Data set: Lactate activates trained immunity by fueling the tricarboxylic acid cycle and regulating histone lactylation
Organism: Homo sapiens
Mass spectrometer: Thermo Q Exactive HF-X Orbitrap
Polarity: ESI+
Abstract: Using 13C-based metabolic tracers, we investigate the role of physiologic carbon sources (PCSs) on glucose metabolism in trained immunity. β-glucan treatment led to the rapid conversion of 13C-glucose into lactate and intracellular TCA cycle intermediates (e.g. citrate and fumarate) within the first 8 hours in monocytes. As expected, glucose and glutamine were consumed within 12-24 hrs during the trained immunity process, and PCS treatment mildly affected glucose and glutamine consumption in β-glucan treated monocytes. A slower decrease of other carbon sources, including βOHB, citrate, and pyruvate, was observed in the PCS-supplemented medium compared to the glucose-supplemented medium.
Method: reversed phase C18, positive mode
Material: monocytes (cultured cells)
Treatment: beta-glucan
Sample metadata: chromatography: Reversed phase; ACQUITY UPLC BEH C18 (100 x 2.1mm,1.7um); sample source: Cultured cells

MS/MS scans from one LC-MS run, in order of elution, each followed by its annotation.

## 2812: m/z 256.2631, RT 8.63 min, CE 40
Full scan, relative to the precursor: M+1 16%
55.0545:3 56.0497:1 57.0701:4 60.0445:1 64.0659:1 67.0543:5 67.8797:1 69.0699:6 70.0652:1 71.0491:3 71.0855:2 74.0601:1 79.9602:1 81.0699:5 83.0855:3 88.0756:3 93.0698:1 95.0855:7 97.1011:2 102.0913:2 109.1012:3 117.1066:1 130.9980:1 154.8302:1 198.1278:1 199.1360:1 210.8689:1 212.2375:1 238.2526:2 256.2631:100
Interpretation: The ion is C16H34NO+. Estimated probability 1.00.
Peak formulas, by exact mass: 256.2631 precursor; 238.2526 C16H32N+ (H2O lost); 212.2375 C14H30N+ (C2H4O lost); 109.1012 C8H13+; 102.0913 C5H12NO+; 97.1011 C7H13+; 95.0855 C7H11+; 93.0698 C7H9+; 88.0756 C4H10NO+; 83.0855 C6H11+; 81.0699 C6H9+; 74.0601 C3H8NO+; 71.0855 C5H11+; 71.0491 C4H7O+; 70.0652 C4H8N+; 69.0699 C5H9+; 67.0543 C5H7+; 60.0445 C2H6NO+; 57.0701 C4H9+; 56.0497 C3H6N+; 55.0545 C4H7+

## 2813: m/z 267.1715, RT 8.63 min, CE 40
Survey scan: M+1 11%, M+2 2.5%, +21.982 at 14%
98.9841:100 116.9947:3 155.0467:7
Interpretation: Best structure, with high confidence: Tributyl phosphate, CCCCOP(=O)(OCCCC)OCCCC (C12H27O4P, [M+H]+). Estimated probability 0.91.
Peak formulas, by exact mass: 155.0467 C4H12O4P+; 98.9841 H4O4P+
Ranked candidates for C12H27O4P [M+H]+: Tributyl phosphate, CCCCOP(=O)(OCCCC)OCCCC 91%; not listed 9%

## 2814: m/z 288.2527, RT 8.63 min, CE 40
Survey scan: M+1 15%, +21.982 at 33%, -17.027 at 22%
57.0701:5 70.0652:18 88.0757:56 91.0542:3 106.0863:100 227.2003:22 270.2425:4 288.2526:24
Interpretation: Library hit: Lauryl diethanolamide; C16H33NO3; [M+H]+; CCCCCCCCCCCC(=O)N(CCO)CCO. Branching and double-bond position are not determined by this spectrum.
Peak formulas, by exact mass: 288.2526 precursor; 270.2425 C16H32NO2+ (H2O lost); 227.2003 C14H27O2+ (C2H7NO lost); 106.0863 C4H12NO2+; 88.0757 C4H10NO+; 70.0652 C4H8N+; 57.0701 C4H9+

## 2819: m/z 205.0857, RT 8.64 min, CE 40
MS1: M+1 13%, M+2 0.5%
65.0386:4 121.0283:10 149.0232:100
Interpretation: The ion is C12H13O3+. Estimated probability 1.00.
Peak formulas, by exact mass: 149.0232 C8H5O3+ (C4H8 lost); 121.0283 C7H5O2+ (C5H8O lost)

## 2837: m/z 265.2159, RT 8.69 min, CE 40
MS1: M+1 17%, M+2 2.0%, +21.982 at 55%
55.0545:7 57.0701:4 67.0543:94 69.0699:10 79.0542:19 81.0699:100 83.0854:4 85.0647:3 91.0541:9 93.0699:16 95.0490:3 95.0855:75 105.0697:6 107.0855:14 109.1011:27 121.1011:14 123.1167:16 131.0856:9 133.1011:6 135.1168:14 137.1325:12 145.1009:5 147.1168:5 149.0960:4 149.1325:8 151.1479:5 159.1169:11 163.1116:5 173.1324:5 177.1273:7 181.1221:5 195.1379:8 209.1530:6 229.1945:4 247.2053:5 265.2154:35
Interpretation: The ion is C17H29O2+. Estimated probability 1.00.
Peak formulas, by exact mass: 265.2154 precursor; 247.2053 C17H27O+ (H2O lost); 229.1945 C17H25+ (2 H2O lost); 209.1530 C13H21O2+ (C4H8 lost); 195.1379 C12H19O2+ (C5H10 lost); 181.1221 C11H17O2+ (C6H12 lost); 177.1273 C12H17O+ (C5H12O lost); 163.1116 C11H15O+; 151.1479 C11H19+; 149.1325 C11H17+; 147.1168 C11H15+; 145.1009 C11H13+; 137.1325 C10H17+; 135.1168 C10H15+; 133.1011 C10H13+; 131.0856 C10H11+; 123.1167 C9H15+; 121.1011 C9H13+; 109.1011 C8H13+; 107.0855 C8H11+; 105.0697 C8H9+; 95.0855 C7H11+; 93.0699 C7H9+; 91.0541 C7H7+; 81.0699 C6H9+; 79.0542 C6H7+; 69.0699 C5H9+; 67.0543 C5H7+; 55.0545 C4H7+

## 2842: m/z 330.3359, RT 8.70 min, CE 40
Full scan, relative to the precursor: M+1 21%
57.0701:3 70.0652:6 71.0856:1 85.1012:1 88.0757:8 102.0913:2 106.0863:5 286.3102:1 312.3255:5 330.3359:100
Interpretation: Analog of Lauryldiethanolamine (CCCCCCCCCCCCN(CCO)CCO); mass difference +56.0626, +C4H8. So [M+H]+ of C20H43NO2. Likely change: C4H8 more (longer chain).
Peak formulas, by exact mass: 330.3359 precursor; 312.3255 C20H42NO+ (H2O lost); 286.3102 C18H40NO+ (C2H4O lost); 106.0863 C4H12NO2+; 102.0913 C5H12NO+; 88.0757 C4H10NO+; 85.1012 C6H13+; 71.0856 C5H11+; 70.0652 C4H8N+; 57.0701 C4H9+

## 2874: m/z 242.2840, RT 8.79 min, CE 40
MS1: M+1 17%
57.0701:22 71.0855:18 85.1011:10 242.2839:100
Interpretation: The ion is C16H36N+. Estimated probability 1.00.
Peak formulas, by exact mass: 242.2839 precursor; 85.1011 C6H13+; 71.0855 C5H11+; 57.0701 C4H9+

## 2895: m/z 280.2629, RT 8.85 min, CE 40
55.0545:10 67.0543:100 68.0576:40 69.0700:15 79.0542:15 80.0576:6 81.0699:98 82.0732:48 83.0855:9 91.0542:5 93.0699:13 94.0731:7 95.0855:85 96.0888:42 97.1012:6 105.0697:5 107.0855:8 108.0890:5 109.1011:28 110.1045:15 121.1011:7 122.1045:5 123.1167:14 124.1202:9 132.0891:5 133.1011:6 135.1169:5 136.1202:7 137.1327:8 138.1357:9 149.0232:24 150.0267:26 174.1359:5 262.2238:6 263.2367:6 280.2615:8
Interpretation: The ion is C18H34NO+. Estimated probability 0.95.
Peak formulas, by exact mass: 280.2615 precursor; 263.2367 C18H31O+ (NH3 lost); 137.1327 C10H17+; 135.1169 C10H15+; 133.1011 C10H13+; 123.1167 C9H15+; 121.1011 C9H13+; 109.1011 C8H13+; 107.0855 C8H11+; 105.0697 C8H9+; 97.1012 C7H13+; 95.0855 C7H11+; 93.0699 C7H9+; 91.0542 C7H7+; 83.0855 C6H11+; 81.0699 C6H9+; 79.0542 C6H7+; 69.0700 C5H9+; 67.0543 C5H7+; 55.0545 C4H7+

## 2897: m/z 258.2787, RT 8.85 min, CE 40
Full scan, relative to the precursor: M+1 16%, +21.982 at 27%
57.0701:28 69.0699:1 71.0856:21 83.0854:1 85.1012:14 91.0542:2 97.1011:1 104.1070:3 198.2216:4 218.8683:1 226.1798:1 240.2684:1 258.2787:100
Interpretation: Likely formula C16H35NO ([M+H]+, ion C16H36NO+). Estimated probability 0.97.
Peak formulas, by exact mass: 258.2787 precursor; 240.2684 C16H34N+ (H2O lost); 198.2216 C13H28N+ (C3H8O lost); 104.1070 C5H14NO+; 97.1011 C7H13+; 85.1012 C6H13+; 83.0854 C6H11+; 71.0856 C5H11+; 69.0699 C5H9+; 57.0701 C4H9+

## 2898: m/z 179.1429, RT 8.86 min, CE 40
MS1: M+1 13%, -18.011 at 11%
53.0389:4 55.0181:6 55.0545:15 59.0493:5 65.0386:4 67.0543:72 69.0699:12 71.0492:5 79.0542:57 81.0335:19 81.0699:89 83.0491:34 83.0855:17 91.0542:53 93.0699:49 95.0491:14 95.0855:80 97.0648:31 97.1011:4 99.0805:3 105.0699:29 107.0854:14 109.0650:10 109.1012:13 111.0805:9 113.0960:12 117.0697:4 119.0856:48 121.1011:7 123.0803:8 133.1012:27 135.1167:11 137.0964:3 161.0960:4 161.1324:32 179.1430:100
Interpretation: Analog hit: FA 18:2 | [M+H-H2O]+ | delta -84.0939 | -C6H12. That gives C12H19O+. Treat the relationship as a lead only.
Peak formulas, by exact mass: 179.1430 precursor; 161.1324 C12H17+ (H2O lost); 137.0964 C9H13O+ (C3H6 lost); 135.1167 C10H15+ (C2H4O lost); 133.1012 C10H13+ (C2H6O lost); 123.0803 C8H11O+ (C4H8 lost); 121.1011 C9H13+ (C3H6O lost); 119.0856 C9H11+ (C3H8O lost); 111.0805 C7H11O+ (C5H8 lost); 109.1012 C8H13+ (C4H6O lost); 109.0650 C7H9O+ (C5H10 lost); 107.0854 C8H11+ (C4H8O lost); 105.0699 C8H9+ (C4H10O lost); 99.0805 C6H11O+ (C6H8 lost); 97.1011 C7H13+ (C5H6O lost); 97.0648 C6H9O+ (C6H10 lost); 95.0855 C7H11+ (C5H8O lost); 95.0491 C6H7O+ (C6H12 lost); 93.0699 C7H9+ (C5H10O lost); 91.0542 C7H7+ (C5H12O lost); 83.0855 C6H11+ (C6H8O lost); 83.0491 C5H7O+ (C7H12 lost); 81.0699 C6H9+ (C6H10O lost); 79.0542 C6H7+; 71.0492 C4H7O+; 69.0699 C5H9+; 67.0543 C5H7+; 65.0386 C5H5+; 55.0545 C4H7+; 55.0181 C3H3O+; 53.0389 C4H5+

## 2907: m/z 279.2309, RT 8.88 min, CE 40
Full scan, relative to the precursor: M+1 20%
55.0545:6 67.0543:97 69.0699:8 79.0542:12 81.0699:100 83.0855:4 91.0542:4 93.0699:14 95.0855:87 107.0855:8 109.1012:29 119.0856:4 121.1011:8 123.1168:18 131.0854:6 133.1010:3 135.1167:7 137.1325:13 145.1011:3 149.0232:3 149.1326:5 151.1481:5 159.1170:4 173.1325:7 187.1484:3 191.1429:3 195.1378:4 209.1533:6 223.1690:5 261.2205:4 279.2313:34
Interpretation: The ion is C18H31O2+. Estimated probability 1.00.
Peak formulas, by exact mass: 279.2313 precursor; 223.1690 C14H23O2+ (C4H8 lost); 209.1533 C13H21O2+ (C5H10 lost); 195.1378 C12H19O2+ (C6H12 lost); 151.1481 C11H19+; 149.1326 C11H17+; 137.1325 C10H17+; 135.1167 C10H15+; 131.0854 C10H11+; 123.1168 C9H15+; 121.1011 C9H13+; 109.1012 C8H13+; 107.0855 C8H11+; 95.0855 C7H11+; 93.0699 C7H9+; 91.0542 C7H7+; 83.0855 C6H11+; 81.0699 C6H9+; 79.0542 C6H7+; 69.0699 C5H9+; 67.0543 C5H7+; 55.0545 C4H7+

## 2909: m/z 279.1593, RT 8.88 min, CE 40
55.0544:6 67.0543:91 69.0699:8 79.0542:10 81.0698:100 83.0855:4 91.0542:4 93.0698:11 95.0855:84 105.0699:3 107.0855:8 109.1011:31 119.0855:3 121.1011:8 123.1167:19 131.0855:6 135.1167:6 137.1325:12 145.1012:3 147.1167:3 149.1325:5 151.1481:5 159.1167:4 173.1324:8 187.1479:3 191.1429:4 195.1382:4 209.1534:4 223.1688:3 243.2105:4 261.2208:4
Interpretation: Likely formula C16H22O4 ([M+H]+, ion C16H23O4+). Estimated probability 0.97.
Peak formulas, by exact mass: 195.1382 C12H19O2+ (C4H4O2 lost); 173.1324 C13H17+; 151.1481 C11H19+; 149.1325 C11H17+; 137.1325 C10H17+; 135.1167 C10H15+; 131.0855 C10H11+; 123.1167 C9H15+; 121.1011 C9H13+; 109.1011 C8H13+; 107.0855 C8H11+; 95.0855 C7H11+; 93.0698 C7H9+; 83.0855 C6H11+; 81.0698 C6H9+; 79.0542 C6H7+; 69.0699 C5H9+; 67.0543 C5H7+; 55.0544 C4H7+

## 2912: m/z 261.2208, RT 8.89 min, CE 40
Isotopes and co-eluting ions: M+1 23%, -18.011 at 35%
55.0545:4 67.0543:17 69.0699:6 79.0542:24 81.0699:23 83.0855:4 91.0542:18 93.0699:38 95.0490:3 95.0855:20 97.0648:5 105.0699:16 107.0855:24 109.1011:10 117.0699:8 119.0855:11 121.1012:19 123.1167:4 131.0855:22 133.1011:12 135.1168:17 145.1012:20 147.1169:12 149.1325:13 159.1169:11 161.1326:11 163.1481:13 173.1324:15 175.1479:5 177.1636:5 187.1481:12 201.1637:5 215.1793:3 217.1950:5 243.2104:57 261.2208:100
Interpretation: The ion is C18H29O+. Estimated probability 1.00.
Peak formulas, by exact mass: 261.2208 precursor; 243.2104 C18H27+ (H2O lost); 217.1950 C16H25+ (C2H4O lost); 215.1793 C16H23+ (C2H6O lost); 201.1637 C15H21+ (C3H8O lost); 187.1481 C14H19+ (C4H10O lost); 177.1636 C13H21+ (C5H8O lost); 175.1479 C13H19+ (C5H10O lost); 173.1324 C13H17+ (C5H12O lost); 163.1481 C12H19+ (C6H10O lost); 161.1326 C12H17+; 159.1169 C12H15+; 149.1325 C11H17+; 147.1169 C11H15+; 145.1012 C11H13+; 135.1168 C10H15+; 133.1011 C10H13+; 131.0855 C10H11+; 123.1167 C9H15+; 121.1012 C9H13+; 119.0855 C9H11+; 117.0699 C9H9+; 109.1011 C8H13+; 107.0855 C8H11+; 105.0699 C8H9+; 97.0648 C6H9O+; 95.0855 C7H11+; 95.0490 C6H7O+; 93.0699 C7H9+; 91.0542 C7H7+; 83.0855 C6H11+; 81.0699 C6H9+; 79.0542 C6H7+; 69.0699 C5H9+; 67.0543 C5H7+; 55.0545 C4H7+

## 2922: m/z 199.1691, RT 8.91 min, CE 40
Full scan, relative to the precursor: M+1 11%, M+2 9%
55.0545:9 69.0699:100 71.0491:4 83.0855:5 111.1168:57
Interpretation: The ion is C12H23O2+. Estimated probability 1.00.
Peak formulas, by exact mass: 111.1168 C8H15+ (C4H8O2 lost); 83.0855 C6H11+; 69.0699 C5H9+; 55.0545 C4H7+

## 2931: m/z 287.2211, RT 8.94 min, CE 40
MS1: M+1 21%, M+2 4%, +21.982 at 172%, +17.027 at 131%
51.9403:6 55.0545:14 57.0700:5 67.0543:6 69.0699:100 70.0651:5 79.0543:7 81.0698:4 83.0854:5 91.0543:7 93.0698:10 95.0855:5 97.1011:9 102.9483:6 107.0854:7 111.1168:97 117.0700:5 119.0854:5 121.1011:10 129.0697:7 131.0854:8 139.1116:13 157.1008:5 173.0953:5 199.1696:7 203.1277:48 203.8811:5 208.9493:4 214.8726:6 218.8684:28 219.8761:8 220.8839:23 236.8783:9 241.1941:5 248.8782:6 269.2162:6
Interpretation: Likely formula C16H30O4 ([M+H]+, ion C16H31O4+). Estimated probability 0.97.
Peak formulas, by exact mass: 203.1277 C10H19O4+ (C6H12 lost); 199.1696 C12H23O2+ (C4H8O2 lost); 157.1008 C12H13+; 139.1116 C9H15O+; 131.0854 C10H11+; 129.0697 C10H9+; 121.1011 C9H13+; 119.0854 C9H11+; 117.0700 C9H9+; 111.1168 C8H15+; 107.0854 C8H11+; 97.1011 C7H13+; 95.0855 C7H11+; 93.0698 C7H9+; 91.0543 C7H7+; 83.0854 C6H11+; 81.0698 C6H9+; 79.0543 C6H7+; 69.0699 C5H9+; 67.0543 C5H7+; 57.0700 C4H9+; 55.0545 C4H7+
Ranked candidates for C16H30O4 [M+H]+: 2,2,4-Trimethyl-1,3-pentadienol diisobutyrate, CC(C)C(=O)OCC(C)(C)C(OC(=O)C(C)C)C(C)C 16%; not listed 84%

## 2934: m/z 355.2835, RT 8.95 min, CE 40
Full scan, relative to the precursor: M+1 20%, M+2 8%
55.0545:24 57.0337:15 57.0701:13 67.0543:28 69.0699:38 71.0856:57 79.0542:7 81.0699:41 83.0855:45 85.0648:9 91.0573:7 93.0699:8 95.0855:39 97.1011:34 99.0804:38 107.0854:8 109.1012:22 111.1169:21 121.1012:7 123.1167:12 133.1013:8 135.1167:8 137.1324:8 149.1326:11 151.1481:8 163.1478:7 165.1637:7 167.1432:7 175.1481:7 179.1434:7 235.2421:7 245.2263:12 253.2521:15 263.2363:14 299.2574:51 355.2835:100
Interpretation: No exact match. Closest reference: MG 18:1 ([M+H-H2O]+ 339.2894), shifted by +15.9949 (+O). Ion formula C21H39O4+. The scaffold is a hypothesis.
Peak formulas, by exact mass: 355.2835 precursor; 263.2363 C18H31O+ (C3H8O3 lost); 179.1434 C12H19O+; 167.1432 C11H19O+; 165.1637 C12H21+; 163.1478 C12H19+; 151.1481 C11H19+; 149.1326 C11H17+; 137.1324 C10H17+; 135.1167 C10H15+; 133.1013 C10H13+; 123.1167 C9H15+; 121.1012 C9H13+; 111.1169 C8H15+; 109.1012 C8H13+; 107.0854 C8H11+; 99.0804 C6H11O+; 97.1011 C7H13+; 95.0855 C7H11+; 93.0699 C7H9+; 85.0648 C5H9O+; 83.0855 C6H11+; 81.0699 C6H9+; 79.0542 C6H7+; 71.0856 C5H11+; 69.0699 C5H9+; 67.0543 C5H7+; 57.0701 C4H9+; 57.0337 C3H5O+; 55.0545 C4H7+

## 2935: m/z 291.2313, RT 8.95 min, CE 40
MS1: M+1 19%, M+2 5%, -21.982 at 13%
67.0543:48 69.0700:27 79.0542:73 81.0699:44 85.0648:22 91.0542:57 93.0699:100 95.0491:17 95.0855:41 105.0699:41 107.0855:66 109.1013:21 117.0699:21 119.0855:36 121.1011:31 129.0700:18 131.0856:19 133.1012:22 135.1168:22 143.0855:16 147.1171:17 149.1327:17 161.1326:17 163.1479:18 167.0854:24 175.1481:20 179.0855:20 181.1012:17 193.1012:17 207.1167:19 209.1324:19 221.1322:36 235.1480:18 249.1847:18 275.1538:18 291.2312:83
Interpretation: The ion is C19H31O2+. Estimated probability 0.99.
Peak formulas, by exact mass: 291.2312 precursor; 249.1847 C16H25O2+ (C3H6 lost); 175.1481 C13H19+; 163.1479 C12H19+; 161.1326 C12H17+; 149.1327 C11H17+; 147.1171 C11H15+; 143.0855 C11H11+; 135.1168 C10H15+; 133.1012 C10H13+; 131.0856 C10H11+; 129.0700 C10H9+; 121.1011 C9H13+; 119.0855 C9H11+; 117.0699 C9H9+; 109.1013 C8H13+; 107.0855 C8H11+; 105.0699 C8H9+; 95.0855 C7H11+; 95.0491 C6H7O+; 93.0699 C7H9+; 91.0542 C7H7+; 85.0648 C5H9O+; 81.0699 C6H9+; 79.0542 C6H7+; 69.0700 C5H9+; 67.0543 C5H7+

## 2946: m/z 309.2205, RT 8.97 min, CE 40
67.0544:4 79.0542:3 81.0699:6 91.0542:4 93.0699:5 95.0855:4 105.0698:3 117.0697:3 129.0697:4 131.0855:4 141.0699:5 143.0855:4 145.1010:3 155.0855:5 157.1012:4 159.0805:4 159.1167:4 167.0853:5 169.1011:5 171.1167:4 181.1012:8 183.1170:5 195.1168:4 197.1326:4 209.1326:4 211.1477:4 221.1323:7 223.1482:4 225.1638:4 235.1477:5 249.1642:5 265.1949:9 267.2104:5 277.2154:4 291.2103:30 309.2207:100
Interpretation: The ion is C22H29O+. Estimated probability 0.92.
Peak formulas, by exact mass: 309.2207 precursor; 291.2103 C22H27+ (H2O lost); 267.2104 C20H27+ (C2H2O lost); 265.1949 C20H25+ (C2H4O lost); 249.1642 C19H21+ (C3H8O lost); 235.1477 C18H19+ (C4H10O lost); 225.1638 C17H21+ (C5H8O lost); 223.1482 C17H19+ (C5H10O lost); 221.1323 C17H17+ (C5H12O lost); 211.1477 C16H19+ (C6H10O lost); 209.1326 C16H17+; 197.1326 C15H17+; 195.1168 C15H15+; 183.1170 C14H15+; 181.1012 C14H13+; 171.1167 C13H15+; 169.1011 C13H13+; 167.0853 C13H11+; 159.1167 C12H15+; 159.0805 C11H11O+; 157.1012 C12H13+; 155.0855 C12H11+; 145.1010 C11H13+; 143.0855 C11H11+; 141.0699 C11H9+; 131.0855 C10H11+; 129.0697 C10H9+; 117.0697 C9H9+; 105.0698 C8H9+; 95.0855 C7H11+; 93.0699 C7H9+; 91.0542 C7H7+; 81.0699 C6H9+; 79.0542 C6H7+; 67.0544 C5H7+
